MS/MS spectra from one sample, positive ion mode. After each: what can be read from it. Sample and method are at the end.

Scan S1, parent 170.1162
intense | 55.054 [C4H7+]	83.085 [C6H11+]	128.950	146.961
moderate | 45.034 [C2H5O+]	55.934	57.033 [C3H5O+]	57.069 [C4H9+]	67.053 [C5H7+]	69.070 [C5H9+]	79.053 [C6H7+]	81.070 [C6H9+]	83.049 [C5H7O+]	86.059 [C4H8NO+]	86.095 [C5H12N+]	95.085 [C7H11+]	96.960	97.100 [C7H13+]	98.960	107.083	109.099	110.008	111.007	117.067	118.028	123.013	124.017	124.084	125.094	126.966	128.018	135.077	146.028	148.962	148.976	155.076
Assignment: Ion formula C9H16NO2+; adduct and structure open. Elutes at 323 s.

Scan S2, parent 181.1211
intense | 57.069 [C4H9+]	83.049 [C5H7O+]	97.064 [C6H9O+]	97.968	125.059 [C7H9O2+]	131.973
moderate | 55.054 [C4H7+]	56.964	57.034 [C3H5O+]	69.033 [C4H5O+]	79.053 [C6H7+]	81.033 [C5H5O+]	81.070 [C6H9+]	83.086 [C6H11+]	87.042	90.946	95.049 [C6H7O+]	95.085 [C7H11+]	96.052	100.111	105.069 [C8H9+]	107.087	113.963	116.971	120.052	121.101 [C9H13+]	129.068	135.119	141.958	145.099	147.969	150.957	159.967	163.112	164.040	177.979
Assignment: Ion formula C11H17O2+; adduct and structure open. Elutes at 327 s.

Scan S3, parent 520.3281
intense | 45.033	89.059 [C4H9O2+]	133.085 [C6H13O3+]	177.111 [C8H17O4+]
moderate | 87.044 [C4H7O2+]	134.088	175.095 [C8H15O4+]	221.137 [C10H21O5+]
faint | 91.063	103.038	107.072	131.068	134.069	135.089	138.090	159.094	175.083	178.117	180.101	199.189	219.114	244.111	245.112	284.059	284.964	309.185	319.041	361.234	397.346	457.197
Assignment: Level 3: C22H46O12 | [M+NH4]+ | undecaethylene glycol or isomer | OCCOCCOCCOCCOCCOCCOCCOCCOCCOCCOCCO. Class: Organic oxygen compounds > Organooxygen compounds. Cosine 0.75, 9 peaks. Elutes at 339 s.

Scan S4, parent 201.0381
intense | 169.012 [C7H5O5+]
moderate | 68.997 [C3HO2+]	115.038 [C5H7O3+]	128.950	135.945	136.986	146.959	153.954	154.996	170.015	187.022 [C7H7O6+]
faint | 53.002	55.934	85.027 [C4H5O2+]	106.991	113.023 [C5H5O3+]	117.935	121.101	125.002	131.976	133.101	143.030	155.973	156.017	158.963	176.971
Assignment: Likely formula C8H8O6 ([M+H]+, ion C8H9O6+). Elutes at 345 s.
Possible structures for C8H8O6 [M+H]+ (probability): COC(=O)c1cc(O)c(C(=O)OC)o1 (in silico) (0.04) | COC(=O)c1occ(O)c1C(=O)OC (in silico) (0.03) | COC(=O)c1cc(O)oc1C(=O)OC (in silico) (0.03) | none of these (0.90)

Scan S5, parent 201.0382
intense | 169.012 [C7H5O5+]
moderate | 55.934	68.996 [C3HO2+]	85.028 [C4H5O2+]	115.038 [C5H7O3+]	117.934	128.949	136.986	146.960	154.997	155.973	176.970
faint | 47.048	53.002	91.055	95.084	97.007	97.968	98.021	113.022 [C5H5O3+]	125.002	131.034	135.944	138.005	141.019	145.101	147.014	148.028	149.983	153.954	158.153	167.971	169.976	170.016
Assignment: Likely formula C8H8O6 ([M+H]+, ion C8H9O6+). Elutes at 347 s.
Possible structures for C8H8O6 [M+H]+ (probability): COC(=O)c1cc(O)c(C(=O)OC)o1 (in silico) (0.04) | COC(=O)c1occ(O)c1C(=O)OC (in silico) (0.03) | COC(=O)c1cc(O)oc1C(=O)OC (in silico) (0.03) | none of these (0.90)

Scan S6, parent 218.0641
intense | 169.012 [C7H5O5+]
moderate | 115.038 [C5H7O3+]	143.032 [C6H7O4+]	170.016	171.028 [C7H7O5+]	201.038 [C8H9O6+]
faint | 133.926	154.995	187.022
Assignment: Ion formula C8H12NO6+; adduct and structure open. Elutes at 348 s.

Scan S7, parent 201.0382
intense | 169.012 [C7H5O5+]
moderate | 68.996 [C3HO2+]	115.038 [C5H7O3+]	128.951	136.985	146.960	153.956	154.996	170.015
faint | 47.049	53.001	55.933	95.085	113.023	117.934	125.002	127.039	131.975	143.035	169.977	171.017	177.954	187.022
Assignment: Likely formula C8H8O6 ([M+H]+, ion C8H9O6+). Elutes at 349 s.
Possible structures for C8H8O6 [M+H]+ (probability): COC(=O)c1cc(O)c(C(=O)OC)o1 (in silico) (0.04) | COC(=O)c1occ(O)c1C(=O)OC (in silico) (0.03) | COC(=O)c1cc(O)oc1C(=O)OC (in silico) (0.03) | none of these (0.90)

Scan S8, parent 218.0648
intense | 169.012 [C7H5O5+]
moderate | 115.038 [C5H7O3+]	143.032 [C6H7O4+]	154.996	170.015	201.038 [C8H9O6+]
faint | 68.997	136.987	171.027	187.022
Assignment: Likely formula C8H8O6 ([M+NH4]+, ion C8H12NO6+). Elutes at 350 s.

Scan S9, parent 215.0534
intense | 85.027 [C4H5O2+]	99.044 [C5H7O2+]	113.023 [C5H5O3+]	125.023 [C6H5O3+]	128.046	131.927	155.032 [C7H7O4+]	156.041 [C7H8O4+•]	159.064 [C7H11O4+]	167.950
moderate | 69.032 [C4H5O+]	75.043 [C3H7O2+]	82.004 [C4H2O2+•]	83.050	84.959	90.902	91.053 [C7H7+]	97.028 [C5H5O2+]	105.933	111.045	115.038 [C5H7O3+]	121.100	127.038 [C6H7O3+]	128.949	131.951	138.990	139.111	146.960	149.940	153.017 [C7H5O4+]	158.076	161.098	169.947	171.063 [C8H11O4+]	183.030	187.060
Assignment: Likely formula C9H10O6 ([M+H]+, ion C9H11O6+). Elutes at 374 s.

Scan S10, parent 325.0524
intense | 179.032 [C9H7O4+]	193.048 [C10H9O4+]	225.038 [C10H9O6+]	311.037 [C13H11O9+]
moderate | 59.048 [C3H7O+]	98.983	137.021	150.030	151.037 [C8H7O3+]	154.026	165.018 [C8H5O4+]	169.048 [C8H9O4+]	178.023	180.036	190.024	194.052	205.011	206.016	207.029	209.007 [C9H5O6+]	210.014 [C9H6O6+•]	219.027 [C11H7O5+]	220.038	221.044	223.023 [C10H7O6+]	226.040	235.060	237.038 [C11H9O6+]	249.037 [C12H9O6+]	251.053 [C12H11O6+]	265.031 [C12H9O7+]	279.044	284.294	293.027 [C13H9O8+]	312.039
faint | 233.006
Assignment: Likely formula C14H12O9 ([M+H]+, ion C14H13O9+). Elutes at 382 s.

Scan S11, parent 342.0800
intense | 179.032 [C9H7O4+]	193.048 [C10H9O4+]	223.023 [C10H7O6+]	279.048 [C13H11O7+]	293.026 [C13H9O8+]	311.037 [C13H11O9+]
moderate | 137.023 [C7H5O3+]	178.025	180.036	205.012	219.029 [C11H7O5+]	221.044 [C11H9O5+]	225.038 [C10H9O6+]	226.042	233.006	235.058 [C12H11O5+]	237.037 [C11H9O6+]	251.053 [C12H11O6+]	280.050	294.030	312.040	325.051
faint | 95.085	151.037	165.016	189.016	193.013	194.051	204.040	209.044	210.014	224.026	248.030	265.030	266.040	307.045
Assignment: Likely formula C14H12O9 ([M+NH4]+, ion C14H16NO9+). Elutes at 386 s.

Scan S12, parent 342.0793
intense | 179.033 [C9H7O4+]	193.049 [C10H9O4+]	223.022 [C10H7O6+]	225.038 [C10H9O6+]	293.027 [C13H9O8+]	311.037 [C13H11O9+]
moderate | 57.069 [C4H9+]	109.101 [C8H13+]	151.038 [C8H7O3+]	180.037	189.017	205.012	219.027 [C11H7O5+]	221.046	235.061	237.038 [C11H9O6+]	238.043	251.053 [C12H11O6+]	279.048 [C13H11O7+]	280.050	294.029	312.043	325.051
faint | 69.069	77.042	81.069	98.983	101.023 [C4H5O3+]	113.025	135.961	178.017	194.052	210.014	233.007	247.020	249.039 [C12H9O6+]
Assignment: Likely formula C14H12O9 ([M+NH4]+, ion C14H16NO9+). Elutes at 388 s.

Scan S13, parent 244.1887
intense | 55.054 [C4H7+]	57.069 [C4H9+]	67.053 [C5H7+]	69.070 [C5H9+]	81.069 [C6H9+]	83.085 [C6H11+]	95.085 [C7H11+]	97.100 [C7H13+]	107.085 [C8H11+]	121.100 [C9H13+]	163.147 [C12H19+]	180.173 [C12H22N+]	181.158 [C12H21O+]	226.178 [C13H24NO2+]
moderate | 71.048 [C4H7O+]	71.086 [C5H11+]	79.054 [C6H7+]	86.059	93.069 [C7H9+]	97.063 [C6H9O+]	98.104	100.075 [C5H10NO+]	109.100 [C8H13+]	111.079 [C7H11O+]	114.090 [C6H12NO+]	124.111 [C8H14N+]	125.095 [C8H13O+]	131.084 [C10H11+]	135.116 [C10H15+]	139.109	164.151	173.131 [C13H17+]	198.184 [C12H24NO+]	208.169 [C13H22NO+]	209.152 [C13H21O2+]	227.182
Assignment: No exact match. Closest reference: Brassylic acid, O=C(O)CCCCCCCCCCCC(=O)O ([M+H]+ 245.1747), shifted by -0.9840 (+HN -O). 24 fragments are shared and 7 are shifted. That gives C13H25NO3 ([M+H]+). Reads as O replaced by NH (such as acid to amide). The link is tentative. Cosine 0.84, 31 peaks. Elutes at 430 s.

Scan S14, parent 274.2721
intense | 60.080 [C3H10N+]	274.272 [C16H36NO2+ (precursor)]
moderate | 57.069 [C4H9+]	71.085 [C5H11+]	85.101 [C6H13+]
faint | 55.053 [C4H7+]	57.033 [C3H5O+]	58.073	61.083	67.053	70.065	72.089	75.043 [C3H7O2+]	79.055	81.070 [C6H9+]	83.085 [C6H11+]	88.076 [C4H10NO+]	93.069 [C7H9+]	95.085 [C7H11+]	96.087	97.100	106.086	109.100	121.100	126.022	128.950	137.131 [C10H17+]	145.099	146.960	149.132 [C11H17+]	158.961	161.130	189.160	255.253	256.262 [C16H34NO+]	272.234
Assignment: Ion formula C16H36NO2+; adduct and structure open. Elutes at 441 s.

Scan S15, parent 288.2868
intense | 106.085	288.286 [C17H38NO2+ (precursor)]
moderate | 55.053 [C4H7+]	57.069 [C4H9+]	69.069 [C5H9+]	70.064	71.085 [C5H11+]	81.069 [C6H9+]	83.085 [C6H11+]	88.076	91.055	93.070 [C7H9+]	95.085 [C7H11+]	105.068	107.085 [C8H11+]	109.099	119.085	121.100 [C9H13+]	123.115	135.115 [C10H15+]	145.099	147.115	159.115	161.131	187.146	191.106	196.074	203.125	241.094	242.102	242.248	269.223	270.280
faint | 85.100 [C6H13+]	197.084	256.120
Assignment: Ion formula C17H38NO2+; adduct and structure open. Elutes at 446 s.

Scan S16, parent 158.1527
intense | 46.028 [CH4NO+]	57.069 [C4H9+]	58.065 [C3H8N+]	102.090 [C5H12NO+]	158.153 [C9H20NO+ (precursor)]
moderate | 72.080 [C4H10N+]	85.063 [C5H9O+]	91.053	110.959
faint | 55.054 [C4H7+]	59.068	71.048	83.085 [C6H11+]	86.097	95.085 [C7H11+]	106.991	110.070	115.054	117.069	119.026	123.116 [C9H15+]	128.060	130.064	131.083
Assignment: Likely formula C9H19NO ([M+H]+, ion C9H20NO+). Elutes at 458 s.

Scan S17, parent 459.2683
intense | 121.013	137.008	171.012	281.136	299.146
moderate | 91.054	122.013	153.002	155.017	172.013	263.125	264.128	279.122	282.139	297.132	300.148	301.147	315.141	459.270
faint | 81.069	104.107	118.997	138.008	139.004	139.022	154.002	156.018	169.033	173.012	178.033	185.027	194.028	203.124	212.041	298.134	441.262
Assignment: No annotation. Elutes at 482 s.

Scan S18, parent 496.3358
intense | 104.106 [C5H14NO+]	184.072 [C5H15NO4P+]
moderate | 86.096 [C5H12N+]	185.075	236.148	478.324 [C24H49NO6P+]	496.335 [C24H51NO7P+ (precursor)]
faint | 258.107	313.272	480.363
Assignment: [M+H]+ of LPC 16:0, C24H50NO7P (rule-based lipid annotation). Elutes at 541 s.

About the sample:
Listed for the study as a whole: Taonia atomaria, Dictyota dichotoma, Dictyota spiralis, Padina pavonica
Instrument: HR-LCMS q-Tof
Material: brown alga thallus
Study: 4 seaweed surface and total metabolome Villefranche CMAPO project
Repository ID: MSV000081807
